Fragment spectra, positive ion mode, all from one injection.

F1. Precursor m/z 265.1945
m/z 265.1948 (999) [C20H25+ precursor]
m/z 223.1474 (175) [C17H19+ (C3H6 lost)]
m/z 209.1326 (156) [C16H17+ (C4H8 lost)]
m/z 195.1164 (158) [C15H15+ (C5H10 lost)]
m/z 183.1167 (111) [C14H15+ (C6H10 lost)]
m/z 181.1011 (190) [C14H13+ (C6H12 lost)]
m/z 171.1170 (70) [C13H15+ (C7H10 lost)]
m/z 169.1010 (154) [C13H13+ (C7H12 lost)]
m/z 167.0856 (148) [C13H11+ (C7H14 lost)]
m/z 161.1320 (102) [C12H17+ (C8H8 lost)]
m/z 157.1005 (99) [C12H13+ (C8H12 lost)]
m/z 155.0854 (218) [C12H11+ (C8H14 lost)]
m/z 147.1168 (88) [C11H15+ (C9H10 lost)]
m/z 145.1011 (113) [C11H13+ (C9H12 lost)]
m/z 143.0856 (139) [C11H11+ (C9H14 lost)]
m/z 141.0696 (252) [C11H9+ (C9H16 lost)]
m/z 135.1173 (71) [C10H15+ (C10H10 lost)]
m/z 131.0856 (160) [C10H11+ (C10H14 lost)]
m/z 129.0698 (211) [C10H9+ (C10H16 lost)]
m/z 119.0854 (150) [C9H11+ (C11H14 lost)]
m/z 117.0695 (222) [C9H9+ (C11H16 lost)]
m/z 109.1014 (99) [C8H13+ (C12H12 lost)]
m/z 107.0856 (98) [C8H11+ (C12H14 lost)]
m/z 105.0698 (211) [C8H9+ (C12H16 lost)]
m/z 95.0857 (110) [C7H11+ (C13H14 lost)]
m/z 93.0695 (79) [C7H9+ (C13H16 lost)]
m/z 91.0545 (525) [C7H7+ (C13H18 lost)]
m/z 81.0701 (107) [C6H9+ (C14H16 lost)]
Result: Composition C20H25+; not identified further. RT 12.8 min.

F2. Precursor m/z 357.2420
m/z 357.2427 (999) [C23H33O3+ precursor]
m/z 355.2287 (26)
m/z 340.3215 (63)
m/z 280.3008 (45)
m/z 259.1337 (50) [C16H19O3+ (C7H14 lost)]
m/z 239.1420 (34) [C17H19O+ (C6H14O2 lost)]
m/z 199.1495 (31) [C15H19+ (C8H14O3 lost)]
m/z 191.1791 (25)
m/z 185.1325 (61) [C14H17+ (C9H16O3 lost)]
m/z 175.1484 (25) [C13H19+ (C10H14O3 lost)]
m/z 173.1317 (33) [C13H17+ (C10H16O3 lost)]
m/z 171.1166 (70) [C13H15+ (C10H18O3 lost)]
m/z 161.1322 (30) [C12H17+ (C11H16O3 lost)]
m/z 159.1170 (34) [C12H15+ (C11H18O3 lost)]
m/z 155.0701 (68) [C8H11O3+]
m/z 147.1165 (38) [C11H15+]
m/z 145.1010 (32) [C11H13+]
m/z 135.1160 (26) [C10H15+]
m/z 133.1015 (63) [C10H13+]
m/z 121.1018 (38) [C9H13+]
m/z 121.0654 (44) [C8H9O+]
m/z 119.0856 (56) [C9H11+]
m/z 109.1013 (35) [C8H13+]
m/z 107.0861 (44) [C8H11+]
m/z 95.0857 (50) [C7H11+]
m/z 93.0705 (34) [C7H9+]
m/z 83.0125 (34) [C4H3O2+]
m/z 81.0705 (30) [C6H9+]
Result: Composition C23H33O3+; not identified further. RT 13.0 min.

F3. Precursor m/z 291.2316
m/z 291.2316 (321) [C19H31O2+ precursor]
m/z 274.2248 (190)
m/z 273.2212 (999) [C19H29O+ (H2O lost)]
m/z 255.2116 (64) [C19H27+ (2 H2O lost)]
m/z 217.1582 (244) [C15H21O+ (C4H10O lost)]
m/z 215.1790 (52) [C16H23+ (C3H8O2 lost)]
m/z 173.1327 (48) [C13H17+ (C6H14O2 lost)]
m/z 159.1167 (59) [C12H15+ (C7H16O2 lost)]
m/z 135.1164 (42) [C10H15+ (C9H16O2 lost)]
m/z 123.1161 (44) [C9H15+ (C10H16O2 lost)]
m/z 121.1012 (43) [C9H13+ (C10H18O2 lost)]
m/z 119.0860 (43) [C9H11+ (C10H20O2 lost)]
m/z 109.1015 (54) [C8H13+ (C11H18O2 lost)]
m/z 107.0854 (56) [C8H11+ (C11H20O2 lost)]
m/z 105.0702 (40) [C8H9+ (C11H22O2 lost)]
m/z 99.0442 (101) [C5H7O2+ (C14H24 lost)]
m/z 95.0855 (80) [C7H11+ (C12H20O2 lost)]
m/z 81.0697 (45) [C6H9+]
Result: C19H31O2+; most likely C19H30O2 as [M+H]+. No structure assigned. RT 13.0 min.

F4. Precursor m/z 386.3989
m/z 386.3995 (999) [C24H52NO2+ precursor]
m/z 383.6644 (26)
m/z 298.3474 (35) [C20H44N+ (C4H8O2 lost)]
m/z 191.1792 (31)
m/z 134.1177 (48) [C6H16NO2+]
m/z 132.1013 (34) [C6H14NO2+]
m/z 95.0861 (26) [C7H11+]
m/z 72.0811 (83) [C4H10N+]
Result: Composition C24H52NO2+; not identified further. RT 13.0 min.

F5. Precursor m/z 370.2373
m/z 370.2379 (999) [C23H32NO3+ precursor]
m/z 192.1823 (28)
m/z 191.1792 (162)
m/z 180.0620 (44)
m/z 179.0573 (346) [C9H9NO3+•]
m/z 178.0496 (174) [C9H8NO3+ (C14H24 lost)]
m/z 162.0543 (119) [C9H8NO2+]
m/z 161.0469 (194) [C9H7NO2+•]
m/z 160.0389 (16) [C9H6NO2+]
m/z 135.1166 (19) [C10H15+]
m/z 121.1013 (16) [C9H13+]
m/z 109.1014 (15) [C8H13+]
m/z 95.0855 (22) [C7H11+]
Result: C23H32NO3+; most likely C23H31NO3 as [M+H]+. No structure assigned. RT 12.8 min.

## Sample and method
Organism: Smenospongia (sponge)
Sample: setting: Florida Keys; method: C18 reversed phase, positive ESI, Bruker ImpactII Qq-TOF; material: frozen sponge tissue; extract: dichloromethane-methanol (1:1)
Data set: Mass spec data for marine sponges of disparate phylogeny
